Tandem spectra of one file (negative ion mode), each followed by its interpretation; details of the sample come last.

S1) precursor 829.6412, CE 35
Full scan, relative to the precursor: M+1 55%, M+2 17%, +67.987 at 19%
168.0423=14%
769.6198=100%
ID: Lipid SM 40:2;O2 (C45H89N2O6P, [M+HCOO]-); chains and positions are not fixed. Estimated probability 0.91. Retention 8.4 min.
Peaks: 769.6198: C44H86N2O6P- | 168.0423: C4H11NO4P-

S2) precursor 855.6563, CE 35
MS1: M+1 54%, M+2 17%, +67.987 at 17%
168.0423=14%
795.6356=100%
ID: Likely formula C47H91N2O6P ([M+HCOO]-, ion C48H92N2O8P-). Estimated probability 0.99. Retention 8.4 min.
Peaks: 795.6356: C46H88N2O6P- | 168.0423: C4H11NO4P-

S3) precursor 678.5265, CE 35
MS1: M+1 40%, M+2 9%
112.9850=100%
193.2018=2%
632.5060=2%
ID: Ion formula C38H73NNaO7-; adduct and structure open. This ion alone may not settle the call. Estimated probability 0.98. Retention 8.5 min.
Peaks: 112.9850: C2H2NaO4-

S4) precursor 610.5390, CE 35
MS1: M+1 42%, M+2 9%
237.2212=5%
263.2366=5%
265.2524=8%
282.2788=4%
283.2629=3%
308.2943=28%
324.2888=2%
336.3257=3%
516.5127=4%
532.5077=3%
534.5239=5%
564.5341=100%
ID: Ion formula C37H72NO5-; adduct and structure open. Likely class: Sphingolipids. Estimated probability 1.00. Retention 8.6 min.
Peaks: 564.5341: C36H70NO3- | 534.5239: C35H68NO2- | 516.5127: C35H66NO- | 308.2943: C20H38NO- | 265.2524: C18H33O- | 263.2366: C18H31O- | 237.2212: C16H29O-

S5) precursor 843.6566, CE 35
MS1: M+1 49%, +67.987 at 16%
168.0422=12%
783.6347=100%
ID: Lipid SM 41:2;O2 (C46H91N2O6P, [M+HCOO]-); chains and positions are not fixed. Estimated probability 0.98. Retention 8.6 min.
Peaks: 783.6347: C45H88N2O6P- | 168.0422: C4H11NO4P-

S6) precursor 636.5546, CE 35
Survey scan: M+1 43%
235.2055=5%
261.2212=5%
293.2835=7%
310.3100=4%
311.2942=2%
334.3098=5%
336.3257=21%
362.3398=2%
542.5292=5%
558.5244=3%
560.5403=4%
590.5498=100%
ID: Ion formula C39H74NO5-; adduct and structure open. Likely class: Fatty Acyls. Estimated probability 1.00. Retention 8.7 min.
Peaks: 590.5498: C38H72NO3- | 560.5403: C37H70NO2- | 542.5292: C37H68NO- | 336.3257: C22H42NO- | 334.3098: C22H40NO- | 293.2835: C20H37O- | 261.2212: C18H29O- | 235.2055: C16H27O-

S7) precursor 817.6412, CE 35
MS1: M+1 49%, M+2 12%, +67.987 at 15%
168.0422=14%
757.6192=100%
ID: Lipid SM 39:1;O2 (C44H89N2O6P, [M+HCOO]-); chains and positions are not fixed. Estimated probability 0.99. Retention 8.7 min.
Peaks: 757.6192: C43H86N2O6P- | 168.0422: C4H11NO4P-

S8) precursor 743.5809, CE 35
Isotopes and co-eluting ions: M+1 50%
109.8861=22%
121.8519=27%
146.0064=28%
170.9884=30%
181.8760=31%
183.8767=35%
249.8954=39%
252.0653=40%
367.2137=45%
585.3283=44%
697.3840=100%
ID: Unassigned. Retention 8.7 min.

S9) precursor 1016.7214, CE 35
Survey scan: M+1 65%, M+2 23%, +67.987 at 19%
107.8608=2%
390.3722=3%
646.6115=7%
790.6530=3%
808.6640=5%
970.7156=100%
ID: Ion formula C55H102NO15-; adduct and structure open. Likely class: Sphingolipids. Estimated probability 0.99. Retention 8.8 min.
Peaks: 970.7156: C54H100NO13- | 808.6640: C48H90NO8- | 646.6115: C42H80NO3-

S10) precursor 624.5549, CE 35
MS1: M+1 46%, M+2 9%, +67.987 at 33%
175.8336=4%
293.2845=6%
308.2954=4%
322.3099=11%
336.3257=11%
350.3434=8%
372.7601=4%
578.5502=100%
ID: Ion formula C38H74NO5-; adduct and structure open. Estimated probability 1.00. Retention 9.0 min.
Peaks: 578.5502: C37H72NO3- | 350.3434: C23H44NO- | 336.3257: C22H42NO- | 322.3099: C21H40NO- | 308.2954: C20H38NO- | 293.2845: C20H37O-

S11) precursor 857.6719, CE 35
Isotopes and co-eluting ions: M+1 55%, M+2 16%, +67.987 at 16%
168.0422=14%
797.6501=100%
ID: Lipid SM 42:2;O2 (C47H93N2O6P, [M+HCOO]-); chains and positions are not fixed. Estimated probability 1.00. Retention 9.0 min.
Peaks: 797.6501: C46H90N2O6P- | 168.0422: C4H11NO4P-

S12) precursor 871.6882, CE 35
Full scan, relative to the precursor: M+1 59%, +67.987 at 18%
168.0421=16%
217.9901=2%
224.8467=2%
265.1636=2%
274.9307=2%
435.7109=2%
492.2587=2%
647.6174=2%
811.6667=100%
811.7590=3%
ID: Fragments are those of a sphingomyelin. Mass fits SM 43:2;O2, C48H95N2O6P, as [M+HCOO]-. Only the total of carbons and double bonds is known. Retention 9.2 min.
Peaks: 811.6667: C47H92N2O6P- | 168.0421: C4H11NO4P-

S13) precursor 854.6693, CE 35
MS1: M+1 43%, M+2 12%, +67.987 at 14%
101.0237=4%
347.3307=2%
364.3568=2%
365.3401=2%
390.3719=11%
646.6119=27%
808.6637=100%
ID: Ion formula C49H92NO10-; adduct and structure open. Estimated probability 1.00. Retention 9.2 min.
Peaks: 808.6637: C48H90NO8- | 646.6119: C42H80NO3- | 390.3719: C26H48NO-

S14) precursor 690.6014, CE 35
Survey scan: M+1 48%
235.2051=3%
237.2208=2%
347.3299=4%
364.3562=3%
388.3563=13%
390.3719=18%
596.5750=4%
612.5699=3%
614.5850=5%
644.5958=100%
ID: Ion formula C43H80NO5-; adduct and structure open. Estimated probability 1.00. Retention 9.3 min.
Peaks: 644.5958: C42H78NO3- | 614.5850: C41H76NO2- | 596.5750: C41H74NO- | 390.3719: C26H48NO- | 388.3563: C26H46NO- | 347.3299: C24H43O-

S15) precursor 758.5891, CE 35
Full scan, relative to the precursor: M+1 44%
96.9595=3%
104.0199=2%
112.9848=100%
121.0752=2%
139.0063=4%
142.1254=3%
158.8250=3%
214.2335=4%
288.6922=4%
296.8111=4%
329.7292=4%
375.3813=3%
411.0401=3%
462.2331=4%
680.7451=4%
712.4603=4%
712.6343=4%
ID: Ion formula C44H81NNaO7-; adduct and structure open. This ion alone may not settle the call. Estimated probability 0.98. Retention 9.3 min.
Peaks: 112.9848: C2H2NaO4-

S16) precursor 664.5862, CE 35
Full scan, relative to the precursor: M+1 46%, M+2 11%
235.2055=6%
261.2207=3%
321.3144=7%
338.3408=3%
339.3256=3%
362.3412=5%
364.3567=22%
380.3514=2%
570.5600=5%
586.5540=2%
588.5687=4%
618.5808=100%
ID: Ion formula C41H78NO5-; adduct and structure open. Likely class: Fatty Acyls. Estimated probability 1.00. Retention 9.4 min.
Peaks: 618.5808: C40H76NO3- | 570.5600: C39H72NO- | 364.3567: C24H46NO- | 362.3412: C24H44NO- | 321.3144: C22H41O- | 235.2055: C16H27O-

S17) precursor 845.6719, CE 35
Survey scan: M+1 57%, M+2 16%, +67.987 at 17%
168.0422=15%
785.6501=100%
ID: Likely formula C46H93N2O6P ([M+HCOO]-, ion C47H94N2O8P-). Likely class: Sphingolipids. Estimated probability 0.91. Retention 9.4 min.
Peaks: 785.6501: C45H90N2O6P- | 168.0422: C4H11NO4P-

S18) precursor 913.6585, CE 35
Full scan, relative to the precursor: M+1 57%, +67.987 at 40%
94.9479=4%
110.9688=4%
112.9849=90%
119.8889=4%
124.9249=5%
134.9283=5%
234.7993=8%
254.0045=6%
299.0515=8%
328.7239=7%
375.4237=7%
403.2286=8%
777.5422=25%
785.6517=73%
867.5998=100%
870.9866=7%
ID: Ion formula C48H95N2NaO10P-; adduct and structure open. This ion alone may not settle the call. Estimated probability 0.95. Retention 9.4 min.
Peaks: 867.5998: C47H89NaO10P- | 112.9849: C2H2NaO4- | 110.9688: C2NaO4-

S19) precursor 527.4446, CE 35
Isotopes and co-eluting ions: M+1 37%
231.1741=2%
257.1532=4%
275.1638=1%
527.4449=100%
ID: Likely formula C35H60O3 ([M-H]-, ion C35H59O3-). Estimated probability 0.99. Retention 9.5 min.
Structure candidates for C35H60O3 [M-H]-, most likely first: CCCCCCCCCCCCCCCCCCOC(=O)C=Cc1cc(C(C)(C)C)c(O)c(C(C)(C)C)c1 0.23 | CCCCCCCCCCCCCCCCCCOC(=O)C=Cc1cc(C(C)(C)C)cc(C(C)(C)C)c1O 0.08 | octadecyl 2-(3,5-ditert-butyl-2-hydroxyphenyl)prop-2-enoate, C=C(C(=O)OCCCCCCCCCCCCCCCCCC)c1cc(C(C)(C)C)cc(C(C)(C)C)c1O 0.03 | none of these 0.66
Peaks: 527.4449: precursor | 275.1638: C17H23O3- | 257.1532: C17H21O2- | 231.1741: C16H23O-

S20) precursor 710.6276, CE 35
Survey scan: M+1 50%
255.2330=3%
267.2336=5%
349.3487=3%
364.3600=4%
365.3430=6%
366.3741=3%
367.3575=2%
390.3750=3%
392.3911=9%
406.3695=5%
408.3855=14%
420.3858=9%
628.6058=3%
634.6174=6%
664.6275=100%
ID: Ion formula C43H84NO6-; adduct and structure open. Likely class: Sphingolipids. Estimated probability 1.00. Retention 9.5 min.
Peaks: 664.6275: C42H82NO4- | 634.6174: C41H80NO3- | 420.3858: C27H50NO2- | 408.3855: C26H50NO2- | 406.3695: C26H48NO2- | 392.3911: C26H50NO- | 365.3430: C24H45O2- | 364.3600: C24H46NO- | 267.2336: C17H31O2-

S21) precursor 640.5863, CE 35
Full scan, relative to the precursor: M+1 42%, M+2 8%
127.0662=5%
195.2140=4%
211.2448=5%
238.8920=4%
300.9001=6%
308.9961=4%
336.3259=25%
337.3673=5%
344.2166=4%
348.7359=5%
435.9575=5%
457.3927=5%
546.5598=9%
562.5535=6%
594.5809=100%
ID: Ion formula C39H78NO5-; adduct and structure open. Estimated probability 1.00. Retention 9.5 min.
Peaks: 594.5809: C38H76NO3- | 562.5535: C37H72NO2- | 546.5598: C37H72NO- | 336.3259: C22H42NO-

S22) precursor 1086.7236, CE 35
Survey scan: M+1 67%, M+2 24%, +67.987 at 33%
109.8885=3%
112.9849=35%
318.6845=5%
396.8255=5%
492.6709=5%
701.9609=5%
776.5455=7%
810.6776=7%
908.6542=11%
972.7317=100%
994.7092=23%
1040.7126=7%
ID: Ion formula C56H105NNaO17-; adduct and structure open. This ion alone may not settle the call. Estimated probability 0.97. Retention 9.5 min.
Peaks: 1040.7126: C55H103NNaO15- | 112.9849: C2H2NaO4-

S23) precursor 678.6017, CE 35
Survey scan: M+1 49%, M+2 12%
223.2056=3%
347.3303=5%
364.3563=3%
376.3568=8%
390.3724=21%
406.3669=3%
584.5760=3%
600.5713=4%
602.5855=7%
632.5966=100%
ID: Ion formula C42H80NO5-; adduct and structure open. Estimated probability 1.00. Retention 9.5 min.
Peaks: 632.5966: C41H78NO3- | 602.5855: C40H76NO2- | 600.5713: C40H74NO2- | 390.3724: C26H48NO- | 376.3568: C25H46NO- | 347.3303: C24H43O-

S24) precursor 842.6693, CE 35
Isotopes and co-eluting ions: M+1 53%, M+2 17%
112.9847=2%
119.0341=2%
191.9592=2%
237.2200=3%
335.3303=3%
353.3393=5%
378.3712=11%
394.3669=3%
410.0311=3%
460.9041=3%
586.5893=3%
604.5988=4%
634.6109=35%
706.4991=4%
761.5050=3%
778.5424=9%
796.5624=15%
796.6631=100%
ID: Ion formula C48H92NO10-; adduct and structure open. Estimated probability 0.99. Retention 9.5 min.
Peaks: 796.6631: C47H90NO8- | 634.6109: C41H80NO3- | 604.5988: C40H78NO2- | 378.3712: C25H48NO- | 353.3393: C23H45O2-

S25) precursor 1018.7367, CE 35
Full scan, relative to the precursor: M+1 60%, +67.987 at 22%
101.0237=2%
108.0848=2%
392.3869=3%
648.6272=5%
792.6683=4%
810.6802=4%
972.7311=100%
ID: Ion formula C55H104NO15-; adduct and structure open. Likely class: Sphingolipids. Estimated probability 0.99. Retention 9.5 min.
Peaks: 972.7311: C54H102NO13- | 810.6802: C48H92NO8- | 648.6272: C42H82NO3-

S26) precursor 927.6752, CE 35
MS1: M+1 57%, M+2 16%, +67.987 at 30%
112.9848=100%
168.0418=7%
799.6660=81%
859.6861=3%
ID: Ion formula C49H97N2NaO10P-; adduct and structure open. This ion alone may not settle the call. Estimated probability 0.97. Retention 9.7 min.
Peaks: 112.9848: C2H2NaO4-

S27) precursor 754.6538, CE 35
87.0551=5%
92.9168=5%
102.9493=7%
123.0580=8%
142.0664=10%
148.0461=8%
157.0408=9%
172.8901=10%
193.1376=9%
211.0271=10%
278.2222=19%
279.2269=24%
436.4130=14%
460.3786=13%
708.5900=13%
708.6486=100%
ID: Ion formula C45H88NO7-; adduct and structure open. Estimated probability 1.00. Retention 9.8 min.
Peaks: 708.6486: C44H86NO5- | 436.4130: C28H54NO2- | 142.0664: C10H8N-

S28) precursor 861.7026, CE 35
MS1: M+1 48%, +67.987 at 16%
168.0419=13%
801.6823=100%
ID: [M+HCOO]- of SM 42:0;O2, C47H97N2O6P (rule-based lipid annotation). Retention 9.8 min.
Peaks: 801.6823: C46H94N2O6P- | 168.0419: C4H11NO4P-

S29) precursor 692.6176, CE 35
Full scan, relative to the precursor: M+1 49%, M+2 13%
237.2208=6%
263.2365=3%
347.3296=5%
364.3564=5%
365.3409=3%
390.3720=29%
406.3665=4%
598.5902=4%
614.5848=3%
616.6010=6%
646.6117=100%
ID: Ion formula C43H82NO5-; adduct and structure open. Likely class: Sphingolipids. Estimated probability 1.00. Retention 9.9 min.
Peaks: 646.6117: C42H80NO3- | 616.6010: C41H78NO2- | 390.3720: C26H48NO- | 364.3564: C24H46NO- | 347.3296: C24H43O- | 237.2208: C16H29O-

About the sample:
Source: Homo sapiens
Acquired on: Obitrap ID-X Tribrid
This injection: material: tibial bone; time: 872 days post-mortem; clinical group: deceased body donor; method: HILIC, negative ESI, metabolomics; decomposition stage: Skeletonised
Study: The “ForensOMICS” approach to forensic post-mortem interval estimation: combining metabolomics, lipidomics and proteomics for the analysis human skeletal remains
